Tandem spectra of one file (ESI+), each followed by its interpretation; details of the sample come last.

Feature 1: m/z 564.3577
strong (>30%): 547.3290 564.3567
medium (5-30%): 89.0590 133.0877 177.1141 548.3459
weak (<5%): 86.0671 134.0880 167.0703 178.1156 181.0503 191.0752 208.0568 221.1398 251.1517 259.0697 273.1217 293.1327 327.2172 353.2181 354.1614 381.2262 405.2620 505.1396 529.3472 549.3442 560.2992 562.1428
Ion formula C24H54NO13+; adduct and structure open. (p = 0.96). It comes off at 2.8 min.
Annotated peaks: 89.0590 C4H9O2+ | 181.0503 C9H9O4+ | 547.3290 C24H51O13+ (loss of NH3) | 564.3567 C24H54NO13+ (precursor)

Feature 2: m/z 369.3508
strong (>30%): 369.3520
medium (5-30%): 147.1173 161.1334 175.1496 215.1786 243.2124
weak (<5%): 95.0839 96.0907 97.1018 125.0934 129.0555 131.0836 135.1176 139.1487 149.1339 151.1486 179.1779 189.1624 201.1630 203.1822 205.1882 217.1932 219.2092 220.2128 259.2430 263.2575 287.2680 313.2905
[M+H-H2O]+ of C27H46O: Cholesterol, CC(C)CCCC(C)C1CCC2C3CC=C4CC(O)CCC4(C)C3CCC12C, or an isomer much like it. (p = 0.93). It comes off at 9.6 min.
Annotated peaks: 97.1018 C7H13+ | 135.1176 C10H15+ | 139.1487 C10H19+ | 147.1173 C11H15+ | 151.1486 C11H19+ | 161.1334 C12H17+ | 179.1779 C13H23+ | 189.1624 C14H21+ | 201.1630 C15H21+ | 215.1786 C16H23+ | 217.1932 C16H25+ | 219.2092 C16H27+ | 259.2430 C19H31+ | 313.2905 C23H37+ (loss of C4H8) | 369.3520 C27H45+ (precursor)
Structure candidates for C27H46O [M+H-H2O]+, most likely first: Cholesterol, CC(C)CCCC(C)C1CCC2C3CC=C4CC(O)CCC4(C)C3CCC12C 0.44 | CC(C)CCCC(C)C1CC2C3CC=C4CC(O)CCC4(C)C3CCC2(C)C1 0.09 | CC(CCC(C)(C)C)C1CCC2C3CC=C4CC(O)CCC4(C)C3CCC12C 0.07 | CCCCCCC(C)C1CCC2C3CC=C4CC(O)CCC4(C)C3CCC12C 0.04 | something else 0.36

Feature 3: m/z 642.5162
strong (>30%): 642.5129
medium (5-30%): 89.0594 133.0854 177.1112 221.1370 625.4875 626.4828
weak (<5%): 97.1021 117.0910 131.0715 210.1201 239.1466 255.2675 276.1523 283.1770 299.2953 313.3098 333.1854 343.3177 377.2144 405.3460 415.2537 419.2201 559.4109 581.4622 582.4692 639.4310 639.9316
Ion formula C33H72NO10+; adduct and structure open. Class: Organooxygen compounds. (p = 0.98). It comes off at 7.6 min.
Annotated peaks: 89.0594 C4H9O2+ | 97.1021 C7H13+ | 117.0910 C6H13O2+ | 133.0854 C6H13O3+ | 177.1112 C8H17O4+ | 221.1370 C10H21O5+ | 239.1466 C10H23O6+ | 255.2675 C17H35O+ | 299.2953 C19H39O2+ | 313.3098 C20H41O2+ | 343.3177 C21H43O3+ | 415.2537 C18H39O10+ | 581.4622 C31H65O9+ (loss of C2H7NO) | 625.4875 C33H69O10+ (loss of NH3) | 626.4828 C32H68NO10+ (loss of CH4) | 642.5129 C33H72NO10+ (precursor)

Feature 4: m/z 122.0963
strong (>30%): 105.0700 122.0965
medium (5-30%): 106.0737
Ion formula C8H12N+; adduct and structure open. (p = 0.92). It comes off at 0.9 min.
Annotated peaks: 105.0700 C8H9+ (loss of NH3) | 122.0965 C8H12N+ (precursor)

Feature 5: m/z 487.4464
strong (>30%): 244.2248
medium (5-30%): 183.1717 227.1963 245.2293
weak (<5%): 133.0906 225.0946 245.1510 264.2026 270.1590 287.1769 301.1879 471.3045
Ion formula C28H59N2O4+; adduct and structure open. (p = 0.97). It comes off at 5.4 min.
Annotated peaks: 244.2248 C14H30NO2+

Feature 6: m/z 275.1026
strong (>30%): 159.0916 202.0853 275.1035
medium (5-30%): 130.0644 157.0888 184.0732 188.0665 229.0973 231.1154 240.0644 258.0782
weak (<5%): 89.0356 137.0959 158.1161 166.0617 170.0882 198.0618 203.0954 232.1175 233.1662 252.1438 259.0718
C14H15N2O4+; most likely C14H14N2O4 as [M+H]+. No structure assigned. Class: Harmala alkaloids. (p = 0.94). It comes off at 2.4 min.
Annotated peaks: 130.0644 C9H8N+ | 159.0916 C10H11N2+ | 202.0853 C12H12NO2+ (loss of C2H3NO2) | 229.0973 C13H13N2O2+ (loss of CH2O2) | 240.0644 C14H10NO3+ (loss of H2O + NH3) | 259.0718 C13H11N2O4+ (loss of CH4) | 275.1035 C14H15N2O4+ (precursor)
Structure candidates for C14H14N2O4 [M+H]+, most likely first: CC1(C(=O)O)NC(C(=O)O)Cc2c1[nH]c1ccccc21 0.23 | O=C(O)CC1NC(C(=O)O)Cc2c1[nH]c1ccccc21 (in silico) 0.10 | something else 0.67

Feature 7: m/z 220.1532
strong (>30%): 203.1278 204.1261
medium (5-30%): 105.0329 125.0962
Ion formula C10H22NO4+; adduct and structure open. (p = 1.00). It comes off at 3.9 min.
Annotated peaks: 105.0329 C7H5O+ | 125.0962 C8H13O+ (loss of C2H9NO3) | 203.1278 C10H19O4+ (loss of NH3)

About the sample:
Source: Homo sapiens
Mass spectrometer: maXis
Preparation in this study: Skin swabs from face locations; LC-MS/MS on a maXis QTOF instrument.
Treatment: Colgate facial cleanser
Material: facial skin swab
Time: day 14, 0 hours after use
Data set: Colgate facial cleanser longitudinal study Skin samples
Tags: Facial cleanser, skin, temporal
MassIVE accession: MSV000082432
